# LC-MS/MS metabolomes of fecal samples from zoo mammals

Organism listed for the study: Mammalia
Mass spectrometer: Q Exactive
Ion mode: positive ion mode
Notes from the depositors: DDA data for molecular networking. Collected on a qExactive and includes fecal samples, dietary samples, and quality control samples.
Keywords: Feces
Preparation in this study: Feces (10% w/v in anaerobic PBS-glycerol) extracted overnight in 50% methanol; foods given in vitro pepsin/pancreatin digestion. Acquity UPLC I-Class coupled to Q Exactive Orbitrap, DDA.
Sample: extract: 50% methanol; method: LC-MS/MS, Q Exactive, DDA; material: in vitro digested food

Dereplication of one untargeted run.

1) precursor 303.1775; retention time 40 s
[60.0559]=377
[70.0653]=903 "C4H8N+"
[84.0808]=240 "C5H10N+"
[110.0714]=83 "C5H8N3+"
[112.0869]=278 "C5H10N3+"
[115.0865]=131 "C5H11N2O+"
[116.0705]=130 "C5H10NO2+"
[129.1022]=374 "C6H13N2O+"
[140.0820]=146 "C6H10N3O+"
[154.0975]=112 "C7H12N3O+"
[155.0814]=59 "C7H11N2O2+"
[157.1083]=241 "C6H13N4O+"
[158.0928]=126 "C6H12N3O2+"
[169.1084]=147 "C7H13N4O+"
[175.1190]=679 "C6H15N4O2+"
[197.1030]=118 "C8H13N4O2+"
[199.0711]=65 "C8H11N2O4+"
[204.1347]=84 "C8H18N3O3+ (loss of C3H5N3O)"
[215.1138]=165 "C8H15N4O3+ (loss of C3H8N2O)"
[227.1023]=62
[232.1404]=383 "C8H18N5O3+ (loss of C3H5NO)"
[244.1295]=152 "C10H18N3O4+ (loss of CH5N3)"
[245.1136]=60
[269.1241]=97
[286.1511]=489 "C11H20N5O4+ (loss of NH3)"
[286.1863]=84
[287.1325]=157
[303.1773]=999 "precursor"
Interpretation: Composition C11H23N6O4+; not identified further. Likely class: Carboxylic acids and derivatives. (p = 1.00)

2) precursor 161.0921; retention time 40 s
[60.0810]=71 "C3H10N+"
[72.0444]=35
[73.0284]=20
[84.0442]=23
[90.0550]=999 "C3H8NO2+ (loss of C3H5NO)"
[98.0600]=37
[103.0387]=120 "C4H7O3+ (loss of C2H6N2)"
[114.0550]=222 "C5H8NO2+ (loss of CH5NO)"
[115.0866]=124 "C5H11N2O+ (loss of CH2O2)"
[116.0706]=114 "C5H10NO2+ (loss of CH3NO)"
[126.0565]=20
[143.0813]=61 "C6H11N2O2+ (loss of H2O)"
[144.0656]=117 "C6H10NO3+ (loss of NH3)"
[161.0921]=354 "precursor"
Interpretation: Likely formula C6H12N2O3 ([M+H]+, ion C6H13N2O3+). (p = 0.95).
Ranked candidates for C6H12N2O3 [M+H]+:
- 0.52 NCCC(=O)NCCC(=O)O
- 0.07 beta-Ala-Ala, CC(NC(=O)CCN)C(=O)O
- 0.41 other

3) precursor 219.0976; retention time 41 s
[55.0546]=53 "C4H7+"
[70.0653]=29
[72.0809]=999 "C4H10N+"
[84.0445]=174 "C4H6NO+"
[84.0809]=124 "C5H10N+"
[90.0549]=73 "C3H8NO2+"
[102.0550]=79 "C4H8NO2+"
[110.0714]=48
[120.0656]=88 "C4H10NO3+ (loss of C4H5NO2)"
[129.1023]=50 "C6H13N2O+ (loss of C2H2O4)"
[130.0499]=142 "C5H8NO3+ (loss of C3H7NO2)"
[130.0865]=24
[147.1127]=34
[148.0604]=459 "C5H10NO4+ (loss of C3H5NO)"
[155.0818]=30
[173.0917]=21
[184.0601]=25
[201.0868]=33
[201.1234]=21
[213.0975]=31
Interpretation: Likely formula C8H14N2O5 ([M+H]+, ion C8H15N2O5+). (p = 1.00).
Ranked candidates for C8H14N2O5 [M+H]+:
- 0.47 Alanine glutamate, CC(N)C(=O)NC(CCC(=O)O)C(=O)O
- 0.53 other

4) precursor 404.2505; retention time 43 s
[70.0653]=167 "C4H8N+"
[72.0809]=172 "C4H10N+"
[84.0444]=101 "C4H6NO+"
[84.0808]=739 "C5H10N+"
[86.0964]=414 "C5H12N+"
[101.1073]=115 "C5H13N2+"
[102.0550]=78 "C4H8NO2+"
[115.0867]=75 "C5H11N2O+"
[129.1022]=999 "C6H13N2O+"
[130.0499]=68 "C5H8NO3+"
[130.0863]=145 "C6H12NO2+"
[147.0764]=89 "C5H11N2O3+"
[147.1128]=305 "C6H15N2O2+"
[148.0604]=102 "C5H10NO4+"
[157.1084]=67 "C6H13N4O+"
[159.0764]=79 "C6H11N2O3+"
[175.1192]=82 "C6H15N4O2+"
[186.1234]=103 "C8H16N3O2+"
[187.1078]=80 "C8H15N2O3+"
[201.1237]=69 "C9H17N2O3+"
[211.1572]=67
[212.1027]=77 "C9H14N3O3+"
[240.0977]=97
[240.1341]=70 "C11H18N3O3+"
[258.1434]=72
[274.1867]=82 "C11H24N5O3+"
[386.1972]=87
[404.2487]=247 "precursor"
Interpretation: C17H34N5O6+ fits the precursor and fragments; [M+H]+ of C17H33N5O6. Structure not assigned.

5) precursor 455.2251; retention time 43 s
[70.0652]=69 "C4H8N+"
[72.0809]=53 "C4H10N+"
[84.0808]=137 "C5H10N+"
[86.0964]=71 "C5H12N+"
[110.0713]=999 "C5H8N3+"
[111.0744]=23
[129.1022]=109 "C6H13N2O+"
[138.0661]=120 "C6H8N3O+"
[143.1180]=40
[156.0768]=111 "C6H10N3O2+"
[164.1183]=54 "C9H14N3+"
[166.0614]=29
[178.1338]=67 "C10H16N3+"
[201.1231]=26
[206.1283]=23
[209.1396]=414 "C10H17N4O+"
[213.0981]=146 "C8H13N4O3+"
[215.1385]=33
[223.1552]=404 "C11H19N4O+"
[237.1345]=177 "C11H17N4O2+"
[249.0979]=40
[251.1502]=162 "C12H19N4O2+"
[267.1086]=60 "C11H15N4O4+"
[285.1193]=91 "C11H17N4O5+"
[304.1770]=35
[308.1705]=23
[348.1665]=63 "C16H22N5O4+"
[362.1816]=27
Interpretation: Likely formula C19H30N6O7 ([M+H]+, ion C19H31N6O7+). Likely class: Polypeptides. (p = 0.99)

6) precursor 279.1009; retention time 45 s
[56.0499]=341 "C3H6N+"
[61.0109]=79 "C2H5S+"
[74.0601]=33
[84.0444]=43 "C4H6NO+"
[102.0549]=26
[104.0528]=999 "C4H10NS+"
[130.0499]=50 "C5H8NO3+"
[148.0604]=237 "C5H10NO4+"
[231.0977]=67 "C9H15N2O5+ (loss of CH4S)"
[279.1018]=23 "precursor"
Interpretation: Likely formula C10H18N2O5S ([M+H]+, ion C10H19N2O5S+). Likely class: Carboxylic acids and derivatives. (p = 0.98).
Ranked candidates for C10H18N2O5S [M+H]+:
- 0.59 Met-Glu, CSCCC(N)C(=O)NC(CCC(=O)O)C(=O)O
- 0.41 other

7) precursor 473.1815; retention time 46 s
[110.0713]=999 "C5H8N3+"
[138.0662]=49 "C6H8N3O+"
[150.0583]=40 "C5H12NO2S+"
[159.0769]=25
[164.0818]=22
[181.1083]=142 "C8H13N4O+"
[225.0979]=34
[235.0823]=58 "C10H11N4O3+"
[236.0659]=25
[253.0930]=473 "C10H13N4O4+"
[306.1196]=150 "C13H16N5O4+"
[324.1298]=50 "C13H18N5O5+"
[473.1822]=26 "precursor"
Interpretation: Likely formula C18H28N6O7S ([M+H]+, ion C18H29N6O7S+). Likely class: Polypeptides. (p = 0.99).
Ranked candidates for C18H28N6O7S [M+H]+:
- 0.21 CSCCC(NC(=O)C(C)NC(=O)C(CC(=O)O)NC(=O)C(N)Cc1cnc[nH]1)C(=O)O (in silico)
- 0.79 other

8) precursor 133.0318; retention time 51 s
[53.0390]=25
[57.0338]=43 "C3H5O+ (loss of C2H4OS)"
[58.9953]=60 "C2H3S+ (loss of C3H6O2)"
[61.0109]=531 "C2H5S+ (loss of C3H4O2)"
[72.9372]=69
[74.9900]=37
[75.0263]=43 "C3H7S+ (loss of C2H2O2)"
[77.0056]=32
[85.0107]=54 "C4H5S+ (loss of CH4O2)"
[85.0284]=133 "C4H5O2+ (loss of CH4S)"
[87.0263]=999 "C4H7S+ (loss of CH2O2)"
[90.0550]=288
[91.0212]=28
[91.0582]=21
[105.0005]=57 "C3H5O2S+ (loss of C2H4)"
[105.0369]=58 "C4H9OS+ (loss of CO)"
[113.9637]=45
[133.0317]=588 "precursor"
Interpretation: Likely formula C5H8O2S ([M+H]+, ion C5H9O2S+). (p = 0.91).
Ranked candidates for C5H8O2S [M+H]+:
- 0.42 3-methylsulfanyloxolan-2-one, CSC1CCOC1=O
- 0.58 other

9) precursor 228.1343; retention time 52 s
[72.0808]=222 "C4H10N+"
[83.0604]=999 "C4H7N2+"
[84.0444]=177 "C4H6NO+"
[84.0808]=21
[86.0964]=54 "C5H12N+"
[110.0713]=266 "C5H8N3+"
[111.0744]=24
[118.0862]=183 "C5H12NO2+"
[128.0312]=26
[129.0657]=53 "C5H9N2O2+ (loss of C5H9NO)"
[129.1022]=32
[156.0769]=50 "C6H10N3O2+ (loss of C4H8O)"
[182.1288]=449 "C9H16N3O+ (loss of CH2O2)"
[183.1129]=213 "C9H15N2O2+ (loss of CH3NO)"
[228.1342]=993 "precursor"
Interpretation: Composition C10H18N3O3+; not identified further. Likely class: Carboxylic acids and derivatives. (p = 0.95)

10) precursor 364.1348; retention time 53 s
[60.0447]=97 "C2H6NO+"
[72.0809]=461 "C4H10N+"
[74.0601]=281 "C3H8NO+"
[84.0443]=202 "C4H6NO+"
[88.0395]=97 "C3H6NO2+"
[102.0551]=242 "C4H8NO2+"
[120.0657]=78 "C4H10NO3+"
[126.0550]=146 "C6H8NO2+"
[130.0500]=232 "C5H8NO3+"
[136.0757]=72 "C8H10NO+"
[140.0706]=79 "C7H10NO2+"
[144.0655]=388 "C6H10NO3+"
[148.0605]=478 "C5H10NO4+"
[152.0565]=128
[154.0500]=199 "C7H8NO3+"
[159.0764]=109 "C6H11N2O3+"
[165.0547]=77 "C9H9O3+"
[171.0765]=289 "C7H11N2O3+"
[181.0606]=123 "C8H9N2O3+"
[189.0870]=999 "C7H13N2O4+"
[199.0712]=154 "C8H11N2O4+"
[203.1026]=258 "C8H15N2O4+"
[213.0873]=92 "C9H13N2O4+"
[217.0818]=408 "C8H13N2O5+"
[231.0977]=92 "C9H15N2O5+"
[241.0821]=84 "C10H13N2O5+"
[245.0766]=87 "C9H13N2O6+"
[259.0917]=101 "C10H15N2O6+"
Interpretation: Likely formula C13H21N3O9 ([M+H]+, ion C13H22N3O9+). (p = 0.98).
Ranked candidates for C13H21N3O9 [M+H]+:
- 0.19 Asp-Thr-Glu, CC(O)C(NC(=O)C(N)CC(=O)O)C(=O)NC(CCC(=O)O)C(=O)O
- 0.05 Ser-Glu-Glu, NC(CO)C(=O)NC(CCC(=O)O)C(=O)NC(CCC(=O)O)C(=O)O
- 0.76 other

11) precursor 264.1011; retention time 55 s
[56.0499]=385 "C3H6N+"
[61.0109]=533 "C2H5S+"
[70.0288]=76 "C3H4NO+"
[84.0445]=99 "C4H6NO+"
[84.0809]=108 "C5H10N+"
[87.0553]=722 "C3H7N2O+"
[104.0528]=999 "C4H10NS+"
[110.0712]=90 "C5H8N3+"
[124.0394]=80 "C6H6NO2+"
[133.0317]=252 "C5H9O2S+"
[133.0607]=264 "C4H9N2O3+"
[150.0584]=462 "C5H12NO2S+"
[153.0659]=288 "C7H9N2O2+"
[154.0501]=197 "C7H8NO3+"
[157.0608]=338 "C6H9N2O3+"
[159.0587]=434 "C6H11N2OS+"
[170.0924]=216 "C7H12N3O2+ (loss of C2H6O2S)"
[171.0763]=131 "C7H11N2O3+ (loss of C2H7NOS)"
[182.0449]=483
[184.0426]=532 "C8H10NO2S+ (loss of CH8N2O2)"
[187.0535]=246 "C7H11N2O2S+ (loss of C2H7NO2)"
[199.0713]=134 "C8H11N2O4+ (loss of CH7NS)"
[202.0536]=193 "C8H12NO3S+ (loss of CH6N2O)"
[205.0641]=718 "C7H13N2O3S+ (loss of C2H5NO)"
[212.0372]=104
[229.0645]=103 "C9H13N2O3S+ (loss of H2O + NH3)"
[230.0481]=444
[247.0745]=130 "C9H15N2O4S+ (loss of NH3)"
Interpretation: Likely formula C9H17N3O4S ([M+H]+, ion C9H18N3O4S+). Likely class: Carboxylic acids and derivatives. (p = 1.00).
Ranked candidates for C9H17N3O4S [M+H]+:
- 0.47 Asn-Met, CSCCC(NC(=O)C(N)CC(N)=O)C(=O)O
- 0.53 other

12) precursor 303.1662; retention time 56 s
[55.0546]=37
[60.0446]=35
[70.0652]=174 "C4H8N+"
[72.0808]=999 "C4H10N+"
[84.0444]=40
[84.0807]=118 "C5H10N+"
[86.0964]=148 "C5H12N+"
[87.0553]=73 "C3H7N2O+"
[129.1022]=283 "C6H13N2O+"
[130.0498]=51 "C5H8NO3+"
[133.0607]=227 "C4H9N2O3+"
[141.1022]=52 "C7H13N2O+"
[143.1179]=287 "C7H15N2O+"
[148.0603]=50 "C5H10NO4+"
[169.0971]=106 "C8H13N2O2+"
[170.0447]=71 "C7H8NO4+"
[171.1126]=59 "C8H15N2O2+"
[171.1493]=55 "C9H19N2O+"
[175.1188]=59 "C6H15N4O2+"
[183.1127]=37
[185.0921]=66 "C8H13N2O3+"
[186.1236]=135 "C8H16N3O2+"
[187.0713]=171 "C7H11N2O4+"
[197.0920]=58 "C9H13N2O3+"
[203.1024]=75 "C8H15N2O4+"
[204.0976]=169 "C7H14N3O4+ (loss of C5H9NO)"
[213.0867]=59 "C9H13N2O4+ (loss of C3H10N2O)"
[214.1184]=64 "C9H16N3O3+ (loss of C3H7NO2)"
Interpretation: Likely formula C12H22N4O5 ([M+H]+, ion C12H23N4O5+). (p = 0.99).
Ranked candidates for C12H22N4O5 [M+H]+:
- 0.21 Val-Ala-Asn, CC(NC(=O)C(N)C(C)C)C(=O)NC(CC(N)=O)C(=O)O
- 0.79 other

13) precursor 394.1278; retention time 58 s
[56.0498]=253 "C3H6N+"
[61.0109]=86 "C2H5S+"
[72.0808]=104 "C4H10N+"
[74.0601]=77 "C3H8NO+"
[84.0444]=76 "C4H6NO+"
[102.0550]=81 "C4H8NO2+"
[104.0528]=999 "C4H10NS+"
[129.1023]=25
[130.0321]=24
[134.0448]=198 "C4H8NO4+"
[140.0705]=41 "C7H10NO2+"
[155.1177]=34
[159.0765]=43 "C6H11N2O3+"
[167.0817]=34
[170.0634]=145 "C8H12NOS+"
[185.0925]=33
[188.0739]=590 "C8H14NO2S+"
[198.0581]=46 "C9H12NO2S+"
[215.0848]=63 "C9H15N2O2S+"
[216.0690]=33
[219.1163]=73 "C9H19N2O2S+"
[227.0661]=88 "C9H11N2O5+"
[233.0953]=650 "C9H17N2O3S+"
[244.0636]=26
[245.0767]=573 "C9H13N2O6+"
[246.0792]=26
[261.0902]=121 "C10H17N2O4S+"
[263.0879]=49 "C9H15N2O7+"
Interpretation: Likely formula C14H23N3O8S ([M+H]+, ion C14H24N3O8S+). (p = 0.99).
Ranked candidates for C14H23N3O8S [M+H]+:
- 0.47 Met-Glu-Asp, CSCCC(N)C(=O)NC(CCC(=O)O)C(=O)NC(CC(=O)O)C(=O)O
- 0.53 other

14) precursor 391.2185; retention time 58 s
[72.0809]=988 "C4H10N+"
[74.0601]=537 "C3H8NO+"
[76.0394]=74 "C2H6NO2+"
[84.0444]=170 "C4H6NO+"
[84.0808]=54 "C5H10N+"
[87.0554]=63 "C3H7N2O+"
[90.0550]=45 "C3H8NO2+"
[102.0550]=63 "C4H8NO2+"
[128.1070]=211 "C7H14NO+"
[129.1021]=65 "C6H13N2O+"
[134.0450]=54 "C4H8NO4+"
[149.0236]=60 "C8H5O3+"
[159.0770]=76 "C6H11N2O3+"
[159.1128]=999 "C7H15N2O2+"
[173.0922]=347 "C7H13N2O3+"
[173.1285]=361 "C8H17N2O2+"
[175.1077]=114 "C7H15N2O3+"
[183.1128]=239 "C9H15N2O2+"
[185.0925]=95 "C8H13N2O3+"
[187.0714]=694 "C7H11N2O4+"
[187.1076]=271 "C8H15N2O3+"
[191.1026]=677 "C7H15N2O4+"
[201.1234]=149 "C9H17N2O3+"
[203.1024]=189 "C8H15N2O4+"
[205.0823]=85 "C7H13N2O5+"
[230.1132]=104 "C9H16N3O4+"
[256.1289]=454 "C11H18N3O4+"
[284.1598]=51 "C13H22N3O4+"
Interpretation: Likely formula C16H30N4O7 ([M+H]+, ion C16H31N4O7+). (p = 1.00).
Ranked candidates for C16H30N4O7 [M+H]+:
- 0.12 CC(NC(=O)C(NC(=O)C(NC(=O)C(N)C(C)C)C(C)O)C(C)O)C(=O)O (in silico)
- 0.88 other

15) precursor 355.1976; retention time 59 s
[70.0652]=495 "C4H8N+"
[72.0808]=21
[86.0965]=70 "C5H12N+"
[110.0713]=51 "C5H8N3+"
[141.1022]=220 "C7H13N2O+"
[156.0768]=41 "C6H10N3O2+"
[169.0971]=138 "C8H13N2O2+"
[187.1077]=999 "C8H15N2O3+"
[188.1109]=33
[241.0309]=38
[256.1294]=55 "C11H18N3O4+ (loss of C5H9NO)"
[256.1757]=27
[258.1450]=38
[327.2503]=52
Interpretation: Likely formula C16H26N4O5 ([M+H]+, ion C16H27N4O5+). Likely class: Polypeptides. (p = 0.95).
Ranked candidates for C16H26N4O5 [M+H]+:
- 0.21 CC(N)C(=O)N1CCCC1C(=O)N1CCCC1C(=O)NC(C)C(=O)O (in silico)
- 0.79 other

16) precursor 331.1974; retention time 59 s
[70.0652]=493 "C4H8N+"
[71.0685]=41
[72.0809]=73 "C4H10N+"
[84.0444]=84 "C4H6NO+"
[84.0808]=178 "C5H10N+"
[86.0964]=518 "C5H12N+"
[89.0708]=20
[101.0709]=80 "C4H9N2O+"
[101.1075]=28
[102.0550]=20
[129.1022]=415 "C6H13N2O+"
[130.0499]=574 "C5H8NO3+"
[130.0864]=33
[147.0764]=999 "C5H11N2O3+"
[147.1129]=68 "C6H15N2O2+"
[157.1335]=311 "C8H17N2O+"
[169.1335]=336 "C9H17N2O+"
[170.1373]=75
[184.0605]=32
[185.1286]=94 "C9H17N2O2+"
[197.1282]=57 "C10H17N2O2+"
[198.1316]=21
[200.1029]=24
[201.0869]=141 "C8H13N2O4+"
[218.1135]=365 "C8H16N3O4+"
[218.1494]=39
[232.1407]=43
[233.1141]=34
Interpretation: Likely formula C14H26N4O5 ([M+H]+, ion C14H27N4O5+). Likely class: Polypeptides. (p = 0.95).
Ranked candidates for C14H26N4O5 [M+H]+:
- 0.25 Ala-Leu-Gln, CC(C)CC(NC(=O)C(C)N)C(=O)NC(CCC(N)=O)C(=O)O
- 0.11 Ala-Ile-Gln, CCC(C)C(NC(=O)C(C)N)C(=O)NC(CCC(N)=O)C(=O)O
- 0.64 other

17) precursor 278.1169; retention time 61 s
[56.0498]=239 "C3H6N+"
[61.0109]=90 "C2H5S+"
[74.0599]=35
[83.0604]=512 "C4H7N2+"
[84.0444]=388 "C4H6NO+"
[84.0808]=174 "C5H10N+"
[86.0965]=88 "C5H12N+"
[101.0709]=175 "C4H9N2O+"
[104.0528]=744 "C4H10NS+"
[129.0655]=44 "C5H9N2O2+"
[129.1022]=77 "C6H13N2O+"
[130.0499]=428 "C5H8NO3+"
[130.0862]=46 "C6H12NO2+"
[133.0318]=98 "C5H9O2S+"
[147.0764]=870 "C5H11N2O3+"
[147.1127]=50 "C6H15N2O2+"
[150.0583]=715 "C5H12NO2S+"
[166.0528]=46 "C5H12NO3S+"
[166.0973]=58 "C8H12N3O+"
[167.0815]=654 "C8H11N2O2+"
[195.0766]=52 "C9H11N2O3+ (loss of CH9NOS)"
[213.0868]=530 "C9H13N2O4+ (loss of CH7NS)"
[214.1017]=91 "C9H16N3OS+ (loss of CH2O2 + H2O)"
[215.0848]=91 "C9H15N2O2S+ (loss of CH5NO2)"
[235.1689]=46
[243.0791]=69 "C10H15N2O3S+ (loss of H2O + NH3)"
[260.1062]=999 "C10H18N3O3S+ (loss of H2O)"
[261.0886]=152
Interpretation: Likely formula C10H19N3O4S ([M+H]+, ion C10H20N3O4S+). Likely class: Carboxylic acids and derivatives. (p = 1.00).
Ranked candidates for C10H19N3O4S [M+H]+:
- 0.23 Gln-Met, CSCCC(NC(=O)C(N)CCC(N)=O)C(=O)O
- 0.77 other

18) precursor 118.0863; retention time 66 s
[55.0546]=100 "C4H7+ (loss of CH5NO2)"
[58.0655]=26
[59.0733]=33
[65.0388]=45 "C5H5+ (loss of 2 H2O + NH3)"
[72.0808]=999 "C4H10N+ (loss of CH2O2)"
[73.0841]=30
[91.0542]=941
[100.0242]=31
[118.0862]=421 "precursor"
Interpretation: Composition C5H12NO2+; not identified further. Possibly formed in the source. (p = 1.00)

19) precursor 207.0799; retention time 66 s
[56.0499]=231 "C3H6N+"
[60.0447]=43 "C2H6NO+"
[61.0108]=65 "C2H5S+"
[70.0652]=33 "C4H8N+"
[72.0808]=55 "C4H10N+"
[74.0602]=69 "C3H8NO+"
[84.0445]=45 "C4H6NO+"
[84.0807]=54 "C5H10N+"
[102.0549]=60 "C4H8NO2+"
[104.0528]=691 "C4H10NS+"
[110.0714]=42
[113.0709]=802 "C5H9N2O+ (loss of C2H6O2S)"
[120.0655]=42
[133.0317]=386 "C5H9O2S+ (loss of C2H6N2O)"
[150.0584]=999 "C5H12NO2S+ (loss of C2H3NO)"
[159.0765]=507 "C6H11N2O3+ (loss of CH4S)"
[161.0742]=107 "C6H13N2OS+ (loss of CH2O2)"
[161.9607]=58
[179.9714]=42
[207.0809]=32 "precursor"
Interpretation: Glycyl-dl-methionine, C7H14N2O3S, [M+H]+, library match (level 2). SMILES CSCCC(NC(=O)CN)C(=O)O Regioisomers cannot be ruled out by MS2.

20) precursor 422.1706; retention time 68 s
[56.0498]=47 "C3H6N+"
[60.0447]=116 "C2H6NO+"
[61.0110]=48 "C2H5S+"
[72.0809]=85 "C4H10N+"
[87.0553]=999 "C3H7N2O+"
[88.0391]=47 "C3H6NO2+"
[102.0549]=117 "C4H8NO2+"
[104.0528]=159 "C4H10NS+"
[113.0710]=86 "C5H9N2O+"
[131.0815]=173 "C5H11N2O2+"
[141.0659]=209 "C6H9N2O2+"
[150.0584]=213 "C5H12NO2S+"
[159.0765]=156 "C6H11N2O3+"
[182.0443]=45 "C8H8NO4+"
[184.0428]=53 "C8H10NO2S+"
[202.0825]=173 "C7H12N3O4+"
[205.0640]=203
[218.0959]=66 "C8H16N3O2S+"
[219.0801]=49 "C8H15N2O3S+"
[229.0643]=109 "C9H13N2O3S+"
[230.0482]=220 "C9H12NO4S+"
[240.0971]=104 "C10H14N3O4+"
[246.0907]=45 "C9H16N3O3S+"
[247.0744]=308 "C9H15N2O4S+"
[256.0925]=382 "C10H14N3O5+"
[264.1011]=162 "C9H18N3O4S+"
[274.1032]=229 "C10H16N3O6+"
[298.0847]=52 "C12H16N3O4S+"
Interpretation: Likely formula C15H27N5O7S ([M+H]+, ion C15H28N5O7S+). Likely class: Polypeptides. (p = 0.99).
Ranked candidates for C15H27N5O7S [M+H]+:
- 0.21 CSCCC(NC(=O)C(CC(N)=O)NC(=O)C(CO)NC(=O)C(C)N)C(=O)O (in silico)
- 0.79 other

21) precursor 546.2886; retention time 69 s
[60.0560]=109
[70.0652]=280 "C4H8N+"
[84.0808]=60 "C5H10N+"
[86.0964]=78 "C5H12N+"
[112.0870]=229 "C5H10N3+"
[140.0819]=89 "C6H10N3O+"
[157.1083]=255 "C6H13N4O+"
[183.1495]=191 "C10H19N2O+"
[210.1599]=80 "C11H20N3O+"
[211.1439]=69 "C11H19N2O2+"
[215.1385]=63 "C10H19N2O3+"
[225.1707]=787 "C11H21N4O+"
[236.1393]=35 "C12H18N3O2+"
[241.0821]=68 "C10H13N2O5+"
[242.1975]=78 "C11H24N5O+"
[243.1335]=68 "C11H19N2O4+"
[253.1663]=189 "C12H21N4O2+"
[259.0915]=139 "C10H15N2O6+"
[270.1917]=82 "C12H24N5O2+"
[354.2124]=71
[371.2388]=84
[382.2083]=94
[399.2322]=141
[400.2184]=262 "C17H30N5O6+"
[417.2453]=471 "C17H33N6O6+"
[529.2606]=360 "C22H37N6O9+ (loss of NH3)"
[530.2654]=59
[546.2872]=999 "precursor"
Interpretation: Composition C22H40N7O9+; not identified further. Likely class: Polypeptides. (p = 0.99)

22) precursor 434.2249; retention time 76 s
[72.0809]=200 "C4H10N+"
[74.0601]=130 "C3H8NO+"
[84.0445]=52 "C4H6NO+"
[84.0807]=113 "C5H10N+"
[87.0554]=211 "C3H7N2O+"
[88.0394]=46 "C3H6NO2+"
[98.0964]=135 "C6H12N+"
[101.0711]=97 "C4H9N2O+"
[120.0657]=101 "C4H10NO3+"
[129.1023]=67 "C6H13N2O+"
[130.0498]=114 "C5H8NO3+"
[133.0607]=45 "C4H9N2O3+"
[143.1176]=77 "C7H15N2O+"
[148.0605]=59 "C5H10NO4+"
[171.0764]=44 "C7H11N2O3+"
[171.1490]=51 "C9H19N2O+"
[173.1285]=999 "C8H17N2O2+"
[174.1318]=40
[175.0718]=48 "C6H11N2O4+"
[187.0712]=49 "C7H11N2O4+"
[199.0711]=145 "C8H11N2O4+"
[200.0553]=81 "C8H10NO5+"
[201.1233]=209 "C9H17N2O3+"
[216.0978]=461 "C8H14N3O4+"
[217.0818]=562 "C8H13N2O5+"
[234.1087]=187 "C8H16N3O5+"
[249.1077]=40
[335.1932]=100 "C13H27N4O6+ (loss of C4H5NO2)"
Interpretation: Likely formula C17H31N5O8 ([M+H]+, ion C17H32N5O8+). Likely class: Polypeptides. (p = 0.99).
Ranked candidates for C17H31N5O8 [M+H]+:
- 0.17 CC(C)C(NC(=O)C(N)C(C)O)C(=O)NC(CC(N)=O)C(=O)NC(C(=O)O)C(C)O (in silico)
- 0.83 other
